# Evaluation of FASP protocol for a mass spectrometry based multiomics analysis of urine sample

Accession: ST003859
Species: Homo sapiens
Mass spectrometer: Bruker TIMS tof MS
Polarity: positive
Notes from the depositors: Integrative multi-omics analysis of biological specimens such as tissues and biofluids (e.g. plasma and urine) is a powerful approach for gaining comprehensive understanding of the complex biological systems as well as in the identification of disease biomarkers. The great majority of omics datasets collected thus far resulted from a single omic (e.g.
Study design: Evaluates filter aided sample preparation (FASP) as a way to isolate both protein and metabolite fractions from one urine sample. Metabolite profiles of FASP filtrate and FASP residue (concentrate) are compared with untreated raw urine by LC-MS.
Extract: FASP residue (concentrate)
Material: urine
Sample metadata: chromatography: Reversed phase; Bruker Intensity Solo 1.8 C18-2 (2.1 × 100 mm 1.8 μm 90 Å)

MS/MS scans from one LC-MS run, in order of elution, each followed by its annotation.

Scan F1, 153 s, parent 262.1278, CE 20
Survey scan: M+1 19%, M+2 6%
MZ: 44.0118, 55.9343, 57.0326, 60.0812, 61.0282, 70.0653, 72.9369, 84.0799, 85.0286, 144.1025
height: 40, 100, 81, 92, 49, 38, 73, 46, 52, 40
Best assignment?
[M+H]+ of CAR 4:1;O2, C11H19NO6 (rule-based lipid annotation).
Peaks:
  57.0326 = C3H5O+
  60.0812 = C3H10N+
  61.0282 = C2H5O2+
  70.0653 = C4H8N+
  84.0799 = C5H10N+
  85.0286 = C4H5O2+

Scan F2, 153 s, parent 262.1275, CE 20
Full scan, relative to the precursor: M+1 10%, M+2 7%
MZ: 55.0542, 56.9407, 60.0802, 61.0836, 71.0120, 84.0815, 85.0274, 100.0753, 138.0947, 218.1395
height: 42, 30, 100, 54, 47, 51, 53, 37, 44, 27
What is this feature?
CAR 4:1;O2, C11H19NO6, [M+H]+; acylcarnitine by its class-specific fragments.
Peaks:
  55.0542 = C4H7+
  60.0802 = C3H10N+
  71.0120 = C3H3O2+
  85.0274 = C4H5O2+
  100.0753 = C5H10NO+

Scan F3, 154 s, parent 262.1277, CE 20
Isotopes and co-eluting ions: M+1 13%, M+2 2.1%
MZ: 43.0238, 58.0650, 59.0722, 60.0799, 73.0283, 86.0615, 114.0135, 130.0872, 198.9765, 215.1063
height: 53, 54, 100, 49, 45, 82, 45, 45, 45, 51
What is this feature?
[M+H]+ of CAR 4:1;O2, C11H19NO6 (rule-based lipid annotation). The places of the oxygens and of any double bond are not determined.
Peaks:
  58.0650 = C3H8N+
  60.0799 = C3H10N+
  73.0283 = C3H5O2+

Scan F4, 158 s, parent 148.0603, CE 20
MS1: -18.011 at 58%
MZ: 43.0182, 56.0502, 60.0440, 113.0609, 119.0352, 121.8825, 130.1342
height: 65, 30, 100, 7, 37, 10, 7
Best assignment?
Composition C5H10NO4+; not identified further. Possibly formed in the source. (p = 0.90).
Peaks:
  43.0182 = C2H3O+
  56.0502 = C3H6N+ (C2H4O4 lost)
  60.0440 = C2H6NO+ (C3H4O3 lost)

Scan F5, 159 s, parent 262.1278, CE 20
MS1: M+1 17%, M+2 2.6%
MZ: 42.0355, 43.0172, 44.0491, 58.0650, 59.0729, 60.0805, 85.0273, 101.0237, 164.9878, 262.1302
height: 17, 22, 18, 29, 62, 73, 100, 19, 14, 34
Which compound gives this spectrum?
acylcarnitine; CAR 4:1;O2; C11H19NO6; [M+H]+.
Peaks:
  43.0172 = C2H3O+
  44.0491 = C2H6N+
  58.0650 = C3H8N+
  60.0805 = C3H10N+
  85.0273 = C4H5O2+
  101.0237 = C4H5O3+
  262.1302 = precursor

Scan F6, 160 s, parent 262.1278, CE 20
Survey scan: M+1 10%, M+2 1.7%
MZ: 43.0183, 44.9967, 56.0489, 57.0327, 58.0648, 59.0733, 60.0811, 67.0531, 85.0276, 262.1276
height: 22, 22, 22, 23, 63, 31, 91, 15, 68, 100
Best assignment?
Level 3: CAR 4:1;O2 | C11H19NO6 | [M+H]+.
Peaks:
  43.0183 = C2H3O+
  44.9967 = CHO2+
  56.0489 = C3H6N+
  57.0327 = C3H5O+
  58.0648 = C3H8N+
  60.0811 = C3H10N+
  67.0531 = C5H7+
  85.0276 = C4H5O2+
  262.1276 = precursor

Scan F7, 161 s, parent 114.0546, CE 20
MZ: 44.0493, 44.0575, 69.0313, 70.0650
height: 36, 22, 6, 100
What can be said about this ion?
Composition C5H8NO2+; not identified further. (p = 1.00).
Peaks:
  44.0493 = C2H6N+ (C3H2O2 lost)
  70.0650 = C4H8N+ (CO2 lost)

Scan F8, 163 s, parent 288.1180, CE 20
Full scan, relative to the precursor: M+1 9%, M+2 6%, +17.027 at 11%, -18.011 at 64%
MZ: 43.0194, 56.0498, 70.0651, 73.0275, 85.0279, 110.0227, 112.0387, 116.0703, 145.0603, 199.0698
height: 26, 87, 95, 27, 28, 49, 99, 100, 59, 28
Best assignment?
Best ion formula, uncertain: C11H18N3O6+. (p = 0.56).
Peaks:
  56.0498 = C3H6N+
  70.0651 = C4H8N+
  73.0275 = C3H5O2+
  85.0279 = C4H5O2+
  110.0227 = C5H4NO2+
  112.0387 = C5H6NO2+
  116.0703 = C5H10NO2+
  145.0603 = C5H9N2O3+
  199.0698 = C8H11N2O4+ (C3H7NO2 lost)
Chance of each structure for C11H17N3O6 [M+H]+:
  Asp-Gly-Pro, NC(CC(=O)O)C(=O)NCC(=O)N1CCCC1C(=O)O (0.37)
  Gly-Asp-Pro, NCC(=O)NC(CC(=O)O)C(=O)N1CCCC1C(=O)O (0.03)
  other (0.60)

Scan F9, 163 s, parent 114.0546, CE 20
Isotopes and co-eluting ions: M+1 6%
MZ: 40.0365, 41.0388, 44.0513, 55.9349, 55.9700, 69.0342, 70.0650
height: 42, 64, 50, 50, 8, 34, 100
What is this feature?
Composition C5H8NO2+; not identified further. (p = 1.00).
Peaks:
  41.0388 = C3H5+ (C2H3NO2 lost)
  69.0342 = C4H5O+ (CH3NO lost)
  70.0650 = C4H8N+ (CO2 lost)

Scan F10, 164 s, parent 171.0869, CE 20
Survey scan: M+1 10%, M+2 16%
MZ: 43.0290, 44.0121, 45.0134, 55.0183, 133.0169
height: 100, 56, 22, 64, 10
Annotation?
Composition C6H11N4O2+; not identified further. (p = 1.00).
Peaks:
  44.0121 = CH2NO+
  55.0183 = C3H3O+

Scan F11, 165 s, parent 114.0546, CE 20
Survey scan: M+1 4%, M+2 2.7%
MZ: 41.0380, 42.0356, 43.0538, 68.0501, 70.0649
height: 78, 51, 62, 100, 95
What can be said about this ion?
Composition C5H8NO2+; not identified further. (p = 1.00).
Peaks:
  41.0380 = C3H5+ (C2H3NO2 lost)
  43.0538 = C3H7+ (C2HNO2 lost)
  68.0501 = C4H6N+ (CH2O2 lost)
  70.0649 = C4H8N+ (CO2 lost)

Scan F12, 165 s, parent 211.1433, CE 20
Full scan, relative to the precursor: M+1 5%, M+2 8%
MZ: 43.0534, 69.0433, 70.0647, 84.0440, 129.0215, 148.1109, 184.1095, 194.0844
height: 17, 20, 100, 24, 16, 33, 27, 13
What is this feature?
Composition C11H19N2O2+; not identified further. (p = 0.99).
Peaks:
  43.0534 = C3H7+
  70.0647 = C4H8N+
  84.0440 = C4H6NO+
  148.1109 = C10H14N+ (CH5NO2 lost)
Chance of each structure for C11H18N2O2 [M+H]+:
  Cyclo(proline-leucine), CC(C)CC1NC(=O)C2CCCN2C1=O (0.26)
  other (0.74)

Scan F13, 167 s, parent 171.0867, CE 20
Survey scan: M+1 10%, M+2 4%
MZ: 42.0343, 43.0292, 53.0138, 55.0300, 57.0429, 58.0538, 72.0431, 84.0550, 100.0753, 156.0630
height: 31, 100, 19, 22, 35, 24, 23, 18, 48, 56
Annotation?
Composition C6H11N4O2+; not identified further. (p = 0.91).
Peaks:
  42.0343 = C2H4N+
  53.0138 = C2HN2+
  84.0550 = C3H6N3+ (C3H5NO2 lost)
  100.0753 = C5H10NO+ (CHN3O lost)
  156.0630 = C5H8N4O2+•

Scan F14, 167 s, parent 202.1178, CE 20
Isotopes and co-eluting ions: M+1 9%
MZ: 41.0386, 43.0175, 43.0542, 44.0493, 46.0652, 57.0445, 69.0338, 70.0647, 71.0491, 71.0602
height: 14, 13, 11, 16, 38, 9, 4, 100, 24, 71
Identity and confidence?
Likely formula C8H15N3O3 ([M+H]+, ion C8H16N3O3+). Class: Carboxylic acids and derivatives. (p = 0.97).
Peaks:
  41.0386 = C3H5+
  43.0175 = C2H3O+
  43.0542 = C3H7+
  44.0493 = C2H6N+
  46.0652 = C2H8N+
  57.0445 = C2H5N2+
  69.0338 = C4H5O+
  70.0647 = C4H8N+
  71.0491 = C4H7O+
  71.0602 = C3H7N2+
Chance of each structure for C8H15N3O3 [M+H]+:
  2-Oxo-5-(3,3-dimethylguanidine-1-yl)pentanoic acid, CN(C)C(N)=NCCCC(=O)C(=O)O (0.34)
  5-(3,3'-dimethylguanidino)-2-oxopentanoate, CN=C(NC)NCCCC(=O)C(=O)O (0.26)
  CN(C)NC=NCCCC(=O)C(=O)O (0.05)
  other (0.35)

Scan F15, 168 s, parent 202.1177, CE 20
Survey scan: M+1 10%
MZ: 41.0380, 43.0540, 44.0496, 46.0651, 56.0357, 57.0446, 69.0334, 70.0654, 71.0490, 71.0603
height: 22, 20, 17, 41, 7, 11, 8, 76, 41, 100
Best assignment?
Likely formula C8H15N3O3 ([M+H]+, ion C8H16N3O3+). Class: Carboxylic acids and derivatives. (p = 0.97).
Peaks:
  41.0380 = C3H5+
  43.0540 = C3H7+
  44.0496 = C2H6N+
  46.0651 = C2H8N+
  57.0446 = C2H5N2+
  69.0334 = C4H5O+
  70.0654 = C4H8N+
  71.0490 = C4H7O+
  71.0603 = C3H7N2+
Chance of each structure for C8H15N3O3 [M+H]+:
  2-Oxo-5-(3,3-dimethylguanidine-1-yl)pentanoic acid, CN(C)C(N)=NCCCC(=O)C(=O)O (0.34)
  5-(3,3'-dimethylguanidino)-2-oxopentanoate, CN=C(NC)NCCCC(=O)C(=O)O (0.26)
  CN(C)NC=NCCCC(=O)C(=O)O (0.05)
  other (0.35)

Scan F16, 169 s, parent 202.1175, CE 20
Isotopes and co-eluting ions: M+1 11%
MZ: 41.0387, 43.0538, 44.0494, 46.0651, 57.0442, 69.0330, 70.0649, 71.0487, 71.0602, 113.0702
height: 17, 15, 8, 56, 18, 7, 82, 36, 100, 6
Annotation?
Likely formula C8H15N3O3 ([M+H]+, ion C8H16N3O3+). (p = 0.97).
Peaks:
  41.0387 = C3H5+
  43.0538 = C3H7+
  44.0494 = C2H6N+
  46.0651 = C2H8N+
  57.0442 = C2H5N2+
  69.0330 = C4H5O+
  70.0649 = C4H8N+
  71.0487 = C4H7O+
  71.0602 = C3H7N2+
  113.0702 = C5H9N2O+ (C3H7NO2 lost)
Chance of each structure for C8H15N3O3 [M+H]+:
  2-Oxo-5-(3,3-dimethylguanidine-1-yl)pentanoic acid, CN(C)C(N)=NCCCC(=O)C(=O)O (0.34)
  5-(3,3'-dimethylguanidino)-2-oxopentanoate, CN=C(NC)NCCCC(=O)C(=O)O (0.26)
  CN(C)NC=NCCCC(=O)C(=O)O (0.05)
  other (0.35)

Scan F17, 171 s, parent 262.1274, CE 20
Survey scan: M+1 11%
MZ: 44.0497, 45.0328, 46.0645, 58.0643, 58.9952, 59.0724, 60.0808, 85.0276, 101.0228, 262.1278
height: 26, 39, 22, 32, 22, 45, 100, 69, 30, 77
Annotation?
acylcarnitine; CAR 4:1;O2; C11H19NO6; [M+H]+.
Peaks:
  44.0497 = C2H6N+
  45.0328 = C2H5O+
  46.0645 = C2H8N+
  58.0643 = C3H8N+
  60.0808 = C3H10N+
  85.0276 = C4H5O2+
  101.0228 = C4H5O3+
  262.1278 = precursor

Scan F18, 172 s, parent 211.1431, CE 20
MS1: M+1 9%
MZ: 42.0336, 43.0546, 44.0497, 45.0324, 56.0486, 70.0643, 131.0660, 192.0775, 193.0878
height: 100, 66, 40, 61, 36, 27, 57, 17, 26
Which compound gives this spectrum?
Likely formula C11H18N2O2 ([M+H]+, ion C11H19N2O2+). (p = 0.99).
Peaks:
  42.0336 = C2H4N+
  43.0546 = C3H7+
  44.0497 = C2H6N+
  45.0324 = C2H5O+
  56.0486 = C3H6N+
  70.0643 = C4H8N+

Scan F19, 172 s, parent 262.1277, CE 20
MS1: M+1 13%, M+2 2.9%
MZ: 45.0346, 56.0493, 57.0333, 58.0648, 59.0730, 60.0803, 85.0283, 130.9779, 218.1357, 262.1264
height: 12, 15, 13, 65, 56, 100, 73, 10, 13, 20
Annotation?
Lipid: CAR 4:1;O2 (C11H19NO6, [M+H]+).
Peaks:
  56.0493 = C3H6N+
  57.0333 = C3H5O+
  58.0648 = C3H8N+
  60.0803 = C3H10N+
  85.0283 = C4H5O2+
  262.1264 = precursor

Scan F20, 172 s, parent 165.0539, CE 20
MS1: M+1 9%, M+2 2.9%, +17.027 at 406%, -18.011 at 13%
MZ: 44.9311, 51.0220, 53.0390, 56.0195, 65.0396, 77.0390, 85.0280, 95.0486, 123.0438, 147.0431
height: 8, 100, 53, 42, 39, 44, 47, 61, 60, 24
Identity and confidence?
Composition C9H9O3+; not identified further. (p = 1.00).
Peaks:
  51.0220 = C4H3+
  53.0390 = C4H5+
  77.0390 = C6H5+ (C3H4O3 lost)
  85.0280 = C4H5O2+ (C5H4O lost)
  95.0486 = C6H7O+ (C3H2O2 lost)
  123.0438 = C7H7O2+ (C2H2O lost)
  147.0431 = C9H7O2+ (H2O lost)

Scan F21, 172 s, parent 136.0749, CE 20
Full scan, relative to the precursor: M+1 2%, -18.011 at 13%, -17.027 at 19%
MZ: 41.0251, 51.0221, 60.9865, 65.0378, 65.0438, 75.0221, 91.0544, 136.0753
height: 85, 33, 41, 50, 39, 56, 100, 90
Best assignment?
Composition C8H10NO+; not identified further. (p = 1.00).
Peaks:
  51.0221 = C4H3+ (C4H7NO lost)
  65.0378 = C5H5+ (C3H5NO lost)
  91.0544 = C7H7+ (CH3NO lost)
  136.0753 = precursor

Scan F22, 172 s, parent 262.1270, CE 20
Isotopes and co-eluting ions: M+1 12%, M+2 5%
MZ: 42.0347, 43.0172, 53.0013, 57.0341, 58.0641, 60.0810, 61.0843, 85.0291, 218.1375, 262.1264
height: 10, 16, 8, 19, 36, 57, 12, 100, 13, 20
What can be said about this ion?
CAR 4:1;O2, C11H19NO6, [M+H]+; acylcarnitine by its class-specific fragments.
Peaks:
  43.0172 = C2H3O+
  53.0013 = C3HO+
  57.0341 = C3H5O+
  58.0641 = C3H8N+
  60.0810 = C3H10N+
  218.1375 = C10H20NO4+ (CO2 lost)
  262.1264 = precursor

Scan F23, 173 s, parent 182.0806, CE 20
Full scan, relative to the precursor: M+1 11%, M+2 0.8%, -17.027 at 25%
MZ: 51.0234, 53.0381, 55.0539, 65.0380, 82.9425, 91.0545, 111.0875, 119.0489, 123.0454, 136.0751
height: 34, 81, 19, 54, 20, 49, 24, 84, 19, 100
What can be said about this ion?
Composition C9H12NO3+; not identified further. (p = 1.00).
Peaks:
  51.0234 = C4H3+
  53.0381 = C4H5+
  55.0539 = C4H7+
  65.0380 = C5H5+
  91.0545 = C7H7+ (C2H5NO3 lost)
  119.0489 = C8H7O+ (CH5NO2 lost)
  136.0751 = C8H10NO+ (CH2O2 lost)
Chance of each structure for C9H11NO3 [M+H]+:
  Tyrosine, NC(Cc1ccc(O)cc1)C(=O)O (0.06)
  o-Tyrosine, NC(Cc1ccccc1O)C(=O)O (0.04)
  3-Hydroxyphenylalanine, NC(Cc1cccc(O)c1)C(=O)O (0.03)
  other (0.87)

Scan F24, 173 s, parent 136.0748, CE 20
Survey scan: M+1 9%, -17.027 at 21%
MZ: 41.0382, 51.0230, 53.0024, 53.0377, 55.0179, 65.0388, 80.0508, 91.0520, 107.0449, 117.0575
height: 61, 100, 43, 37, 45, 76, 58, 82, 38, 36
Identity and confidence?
Composition C8H10NO+; not identified further. (p = 0.94).
Peaks:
  41.0382 = C3H5+ (C5H5NO lost)
  51.0230 = C4H3+ (C4H7NO lost)
  53.0024 = C3HO+ (C5H9N lost)
  53.0377 = C4H5+ (C4H5NO lost)
  55.0179 = C3H3O+ (C5H7N lost)
  65.0388 = C5H5+ (C3H5NO lost)
  117.0575 = C8H7N+•

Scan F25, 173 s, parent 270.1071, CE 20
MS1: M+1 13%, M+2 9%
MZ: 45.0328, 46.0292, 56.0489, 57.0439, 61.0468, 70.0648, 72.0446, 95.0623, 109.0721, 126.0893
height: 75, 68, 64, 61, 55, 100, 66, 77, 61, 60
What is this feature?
Composition C11H16N3O5+; not identified further. Another ion of the same compound would help confirm this. (p = 0.95).
Peaks:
  45.0328 = C2H5O+
  46.0292 = CH4NO+
  56.0489 = C3H6N+
  57.0439 = C2H5N2+
  70.0648 = C4H8N+
  72.0446 = C3H6NO+

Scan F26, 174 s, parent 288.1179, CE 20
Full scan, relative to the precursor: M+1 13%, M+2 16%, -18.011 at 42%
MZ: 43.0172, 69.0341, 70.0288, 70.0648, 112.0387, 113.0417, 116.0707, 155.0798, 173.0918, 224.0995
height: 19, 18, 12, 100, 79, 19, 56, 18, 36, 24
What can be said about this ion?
Best ion formula, uncertain: C11H18N3O6+. (p = 0.57).
Peaks:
  43.0172 = C2H3O+
  69.0341 = C4H5O+
  70.0288 = C3H4NO+
  70.0648 = C4H8N+
  112.0387 = C5H6NO2+
  116.0707 = C5H10NO2+
  173.0918 = C7H13N2O3+
Chance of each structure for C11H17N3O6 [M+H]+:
  Asp-Gly-Pro, NC(CC(=O)O)C(=O)NCC(=O)N1CCCC1C(=O)O (0.38)
  Gly-Asp-Pro, NCC(=O)NC(CC(=O)O)C(=O)N1CCCC1C(=O)O (0.04)
  Asp-Pro-Gly, NC(CC(=O)O)C(=O)N1CCCC1C(=O)NCC(=O)O (0.03)
  other (0.55)

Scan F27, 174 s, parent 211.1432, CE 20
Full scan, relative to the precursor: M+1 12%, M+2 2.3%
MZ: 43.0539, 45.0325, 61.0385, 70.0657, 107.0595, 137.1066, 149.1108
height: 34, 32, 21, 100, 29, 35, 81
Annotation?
Composition C11H19N2O2+; not identified further. (p = 1.00).
Peaks:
  43.0539 = C3H7+
  45.0325 = C2H5O+
  70.0657 = C4H8N+
  107.0595 = C6H7N2+
  137.1066 = C8H13N2+ (C3H6O2 lost)
Chance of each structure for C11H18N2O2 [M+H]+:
  Cyclo(proline-leucine), CC(C)CC1NC(=O)C2CCCN2C1=O (0.13)
  other (0.87)

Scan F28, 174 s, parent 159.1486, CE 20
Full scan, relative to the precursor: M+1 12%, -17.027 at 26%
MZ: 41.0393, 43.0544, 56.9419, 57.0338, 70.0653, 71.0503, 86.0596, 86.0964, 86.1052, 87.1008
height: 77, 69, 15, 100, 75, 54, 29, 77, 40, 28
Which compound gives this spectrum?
Likely formula C8H18N2O ([M+H]+, ion C8H19N2O+). (p = 0.90).
Peaks:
  41.0393 = C3H5+
  43.0544 = C3H7+
  57.0338 = C3H5O+
  70.0653 = C4H8N+ (C4H11NO lost)
  86.0596 = C4H8NO+ (C4H11N lost)
  86.0964 = C5H12N+ (C3H7NO lost)

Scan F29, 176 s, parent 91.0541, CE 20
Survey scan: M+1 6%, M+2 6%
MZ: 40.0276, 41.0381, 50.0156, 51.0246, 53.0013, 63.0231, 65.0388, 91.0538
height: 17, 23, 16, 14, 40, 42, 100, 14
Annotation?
Composition C7H7+; not identified further. (p = 0.99).
Peaks:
  41.0381 = C3H5+ (C4H2 lost)
  50.0156 = C4H2+•
  63.0231 = C5H3+ (C2H4 lost)
  65.0388 = C5H5+ (C2H2 lost)
  91.0538 = precursor

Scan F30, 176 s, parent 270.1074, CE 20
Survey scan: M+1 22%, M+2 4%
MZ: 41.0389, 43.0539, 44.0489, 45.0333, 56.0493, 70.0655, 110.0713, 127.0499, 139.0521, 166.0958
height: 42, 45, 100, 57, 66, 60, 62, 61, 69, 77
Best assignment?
Composition C11H16N3O5+; not identified further. Another ion of the same compound would help confirm this. (p = 0.98).
Peaks:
  41.0389 = C3H5+
  43.0539 = C3H7+
  44.0489 = C2H6N+
  45.0333 = C2H5O+
  56.0493 = C3H6N+
  70.0655 = C4H8N+
  110.0713 = C5H8N3+
  127.0499 = C5H7N2O2+
  166.0958 = C8H12N3O+
